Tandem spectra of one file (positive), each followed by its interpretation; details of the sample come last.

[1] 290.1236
strong (>30%): 138.0551 [C7H8NO2+ loss of C5H12O5]
medium (5-30%): 84.0450 [C4H6NO+] 98.0605 [C5H8NO+ loss of C7H12O6] 99.0446 [C5H7O2+ loss of C7H13NO5] 126.0553 [C6H8NO2+ loss of C6H12O5] 144.0657 [C6H10NO3+ loss of C6H10O4] 168.0657 [C8H10NO3+ loss of C4H10O4] 186.0765 [C8H12NO4+ loss of C4H8O3]
weak (<5%): 96.0448 [C5H6NO+ loss of C7H14O6] 109.0285
ID: The ion is C12H20NO7+. Confidence 1.00. Retention time: 166 s.

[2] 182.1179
strong (>30%): 164.1071 [C10H14NO+ loss of H2O] 182.1176 [C10H16NO2+ (precursor)]
medium (5-30%): 122.0606 [C7H8NO+ loss of C3H8O] 126.0552 [C6H8NO2+ loss of C4H8] 150.0549
weak (<5%): 94.0656 [C6H8N+ loss of C4H8O2] 108.0812 [C7H10N+ loss of C3H6O2] 124.0760 [C7H10NO+ loss of C3H6O] 147.0806 [C10H11O+ loss of H2O + NH3] 176.9816
ID: Ion C10H16NO2+, likely [M+H]+ of C10H15NO2; structure open. Confidence 0.91. Retention time: 166 s.

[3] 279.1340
strong (>30%): 279.1350 [C14H19N2O4+ (precursor)]
medium (5-30%): 233.1302 247.1081 [C13H15N2O3+ loss of CH4O] 261.1233 [C14H17N2O3+ loss of H2O]
weak (<5%): 124.0759 [C7H10NO+ loss of C7H9NO3] 163.0866 [C9H11N2O+ loss of C5H8O3] 202.1230 [C13H16NO+ loss of CH3NO3] 219.1153 261.0871 262.1437
ID: The ion is C14H19N2O4+. Confidence 0.95. Retention time: 168 s.

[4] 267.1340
strong (>30%): 267.1341 [C13H19N2O4+ (precursor)]
medium (5-30%): 124.0759 [C7H10NO+ loss of C6H9NO3] 217.0976 [C12H13N2O2+ loss of CH6O2] 235.1078 [C12H15N2O3+ loss of CH4O] 249.1235 [C13H17N2O3+ loss of H2O] 250.1069
weak (<5%): 193.0989 207.1153 222.1487 235.1433
ID: The ion is C13H19N2O4+. Confidence 0.99. Retention time: 169 s.

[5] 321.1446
strong (>30%): 321.1453 [C16H21N2O5+ (precursor)]
medium (5-30%): 259.1441 [C15H19N2O2+ loss of CH2O3] 289.1186 [C15H17N2O4+ loss of CH4O] 303.0967 303.1347 [C16H19N2O4+ loss of H2O]
weak (<5%): 70.0658 [C4H8N+] 261.1224 275.0998 275.1359 303.1703
ID: The ion is C16H21N2O5+. Confidence 1.00. Retention time: 169 s.

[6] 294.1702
strong (>30%): 294.1701 [C16H24NO4+ (precursor)]
medium (5-30%): 120.0810 [C8H10N+ loss of C8H14O4] 147.0764 276.1593 [C16H22NO3+ loss of H2O]
weak (<5%): 96.0813 [C6H10N+ loss of C10H14O4] 102.0555 [C4H8NO2+ loss of C12H16O2] 217.0987 230.1540 [C15H20NO+ loss of CH2O2 + H2O] 248.1654 [C15H22NO2+ loss of CH2O2] 276.1242
ID: The ion is C16H24NO4+. Confidence 1.00. Retention time: 170 s.

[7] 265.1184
strong (>30%): 229.0973 [C13H13N2O2+ loss of 2 H2O] 247.1080 [C13H15N2O3+ loss of H2O] 265.1188 [C13H17N2O4+ (precursor)]
weak (<5%): 136.0759 205.1006 219.1159 233.0935 [C12H13N2O3+ loss of CH4O] 233.1281 247.1443 248.0911
ID: Ion C13H17N2O4+, likely [M+H]+ of C13H16N2O4; structure open. Confidence 0.71. Retention time: 170 s.

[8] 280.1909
strong (>30%): 280.1905 [C16H26NO3+ (precursor)]
weak (<5%): 84.0449 [C4H6NO+ loss of C12H20O2] 86.0969 [C5H12N+ loss of C11H14O3] 138.1279 [C9H16N+ loss of C7H10O3] 164.1436 [C11H18N+ loss of C5H8O3] 206.1174 [C12H16NO2+ loss of C4H10O] 220.0975 234.1117 248.0895 262.1028
ID: The ion is C16H26NO3+. Confidence 0.98. Retention time: 172 s.

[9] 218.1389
strong (>30%): 114.0917 [C6H12NO+ loss of C4H8O3] 120.0811 [C8H10N+ loss of C2H10O4]
medium (5-30%): 72.0814 [C4H10N+ loss of C6H10O4] 86.0970 [C5H12N+ loss of C5H8O4] 87.1003 96.0813 [C6H10N+ loss of C4H10O4] 126.0553 130.0865 [C6H12NO2+ loss of C4H8O2] 132.1021 [C6H14NO2+ loss of C4H6O2] 200.1282 [C10H18NO3+ loss of H2O]
ID: The ion is C10H20NO4+. Confidence 1.00. Retention time: 172 s.

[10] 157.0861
strong (>30%): 79.0548 [C6H7+ loss of C2H6O3] 93.0704 [C7H9+ loss of CH2O2 + H2O] 97.0653 [C6H9O+ loss of C2H4O2] 111.0808 [C7H11O+ loss of CH2O2] 139.0755 [C8H11O2+ loss of H2O]
medium (5-30%): 83.0497 [C5H7O+ loss of C3H6O2] 115.0757 [C6H11O2+ loss of C2H2O] 121.0651 [C8H9O+ loss of 2 H2O] 125.0599 [C7H9O2+ loss of CH4O] 157.0860 [C8H13O3+ (precursor)]
ID: The ion is C8H13O3+. Confidence 0.98. Retention time: 173 s.

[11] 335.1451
strong (>30%): 102.0554 [C4H8NO2+] 128.0708 [C6H10NO2+] 174.0763 [C7H12NO4+ loss of C6H11NO4] 188.0918 [C8H14NO4+ loss of C5H9NO4]
medium (5-30%): 59.0499 [C3H7O+] 86.0605 [C4H8NO+] 88.0398 [C3H6NO2+] 100.0761 [C5H10NO+] 114.0553 [C5H8NO2+] 146.0813 [C6H12NO3+ loss of C7H11NO5]
ID: Ion C13H23N2O8+, likely [M+H]+ of C13H22N2O8; structure open. Confidence 0.99. Retention time: 173 s.
Ranked candidates for C13H22N2O8 [M+H]+: COC(=O)CN(CCN(CC(=O)OC)CC(=O)OC)CC(=O)O: 0.31; none of these: 0.69

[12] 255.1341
strong (>30%): 98.0605 [C5H8NO+ loss of C7H11NO3] 255.1344 [C12H19N2O4+ (precursor)]
medium (5-30%): 70.0658 [C4H8N+ loss of C8H11NO4] 130.0865 [C6H12NO2+ loss of C6H7NO2] 195.1134 [C10H15N2O2+ loss of C2H4O2]
weak (<5%): 84.0813 223.1091 [C11H15N2O3+ loss of CH4O] 237.1280
ID: Ion C12H19N2O4+, likely [M+H]+ of C12H18N2O4; structure open. Class: Carboxylic acids and derivatives. Confidence 0.71. Retention time: 174 s.
Ranked candidates for C12H18N2O4 [M+H]+: COC(=O)C1CCCN1C(=O)C1CCCC(=O)N1: 0.27; none of these: 0.73

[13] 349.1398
strong (>30%): 303.1339 331.1290 [C17H19N2O5+ loss of H2O] 349.1402 [C17H21N2O6+ (precursor)]
medium (5-30%): 229.0990 257.0915 317.1134 [C16H17N2O5+ loss of CH4O] 331.1642
weak (<5%): 271.1093 299.1027 313.1546
ID: Ion C17H21N2O6+, likely [M+H]+ of C17H20N2O6; structure open. Confidence 0.91. Retention time: 175 s.

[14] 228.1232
strong (>30%): 122.0967 [C8H12N+ loss of C3H6O4] 182.1178 [C10H16NO2+ loss of CH2O2] 228.1230 [C11H18NO4+ (precursor)]
medium (5-30%): 74.0243 [C2H4NO2+ loss of C9H14O2] 80.0500 [C5H6N+ loss of C6H12O4] 95.0860 [C7H11+ loss of C4H7NO4] 123.0807 [C8H11O+ loss of C3H7NO3] 150.0915 [C9H12NO+ loss of C2H6O3] 154.0864 [C8H12NO2+ loss of C3H6O2] 196.0969 [C10H14NO3+ loss of CH4O]
ID: Ion C11H18NO4+, likely [M+H]+ of C11H17NO4; structure open. Confidence 0.91. Retention time: 176 s.
Ranked candidates for C11H17NO4 [M+H]+: C=C(C)C1CNC(C(=O)O)C1CC(=O)OC (in silico): 0.15; none of these: 0.85

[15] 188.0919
strong (>30%): 114.0552 [C5H8NO2+ loss of C3H6O2] 128.0708 [C6H10NO2+ loss of C2H4O2] 146.0813 [C6H12NO3+ loss of C2H2O] 156.0656 [C7H10NO3+ loss of CH4O]
medium (5-30%): 86.0605 [C4H8NO+ loss of C4H6O3] 96.0448 [C5H6NO+ loss of C3H8O3] 188.0921 [C8H14NO4+ (precursor)]
weak (<5%): 68.0501 82.0293 129.0547
ID: The ion is C8H14NO4+. Confidence 1.00. Retention time: 176 s.

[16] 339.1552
strong (>30%): 339.1563 [C16H23N2O6+ (precursor)]
medium (5-30%): 193.0985 [C10H13N2O2+ loss of C6H10O4] 277.1564 [C15H21N2O3+ loss of CH2O3] 289.1182 [C15H17N2O4+ loss of CH6O2] 293.1113 303.1335 307.0923 307.1293 [C15H19N2O5+ loss of CH4O] 321.1064 321.1449 [C16H21N2O5+ loss of H2O]
ID: The ion is C16H23N2O6+. Confidence 0.99. Retention time: 177 s.

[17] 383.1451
strong (>30%): 351.1187 [C16H19N2O7+ loss of CH4O] 383.1439 [C17H23N2O8+ (precursor)]
medium (5-30%): 261.1241 [C14H17N2O3+ loss of C3H6O5] 273.0867 275.1026 [C14H15N2O4+ loss of C3H8O4] 291.0977 [C14H15N2O5+ loss of C3H8O3] 305.1144 [C15H17N2O5+ loss of C2H6O3] 319.0926 [C15H15N2O6+ loss of C2H8O2] 333.1084 [C16H17N2O6+ loss of CH6O2] 365.1342
ID: Ion C17H23N2O8+, likely [M+H]+ of C17H22N2O8; structure open. Confidence 0.93. Retention time: 178 s.

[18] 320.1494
strong (>30%): 230.1541 [C15H20NO+ loss of C2H2O4] 320.1505 [C17H22NO5+ (precursor)]
medium (5-30%): 258.1490 [C16H20NO2+ loss of CH2O3] 276.1598 [C16H22NO3+ loss of CO2]
weak (<5%): 70.0659 [C4H8N+] 202.1228 [C13H16NO+ loss of C4H6O4] 240.1385 [C16H18NO+ loss of CH4O4] 302.1094 302.1424 303.1349
ID: Ion C17H22NO5+, likely [M+H]+ of C17H21NO5; structure open. Confidence 0.85. Retention time: 179 s.

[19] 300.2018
strong (>30%): 89.0602 [C4H9O2+ (*CCOCCO)] 133.0861 [C6H13O3+ (*CCOCCOCCO)] 283.1753 [C12H27O7+ loss of NH3]
medium (5-30%): 177.1123
weak (<5%): 87.0446 107.0708 195.1233 [C8H19O5+ (*OCCOCCOCCOCCO)] 239.1489
ID: Best structure, with high confidence: Hexaethylene glycol, OCCOCCOCCOCCOCCOCCO (C12H26O7, [M+NH4]+). Confidence 0.95. Retention time: 182 s.
Ranked candidates for C12H26O7 [M+NH4]+: Hexaethylene glycol, OCCOCCOCCOCCOCCOCCO: 0.95; none of these: 0.05

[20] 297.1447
strong (>30%): 74.0607 [C3H8NO+] 136.0759 [C8H10NO+ loss of C6H11NO4] 179.0704 [C10H11O3+ loss of C4H10N2O2] 196.0971 [C10H14NO3+ loss of C4H7NO2] 297.1453 [C14H21N2O5+ (precursor)]
medium (5-30%): 84.0449 [C4H6NO+] 137.0599 [C8H9O2+ loss of C6H12N2O3] 237.1237 [C12H17N2O3+ loss of C2H4O2] 265.1191 [C13H17N2O4+ loss of CH4O] 279.1342 [C14H19N2O4+ loss of H2O]
ID: The ion is C14H21N2O5+. Class: Carboxylic acids and derivatives. Confidence 1.00. Retention time: 182 s.

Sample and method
Source given for the study: dissolved organic matter
Instrument: Q Exactive Plus
Preparation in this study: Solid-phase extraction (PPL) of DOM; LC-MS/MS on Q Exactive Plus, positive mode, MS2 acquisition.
Material: dissolved organic matter, PPL extract
Study: NIOZ data for DOM interlaboratory study
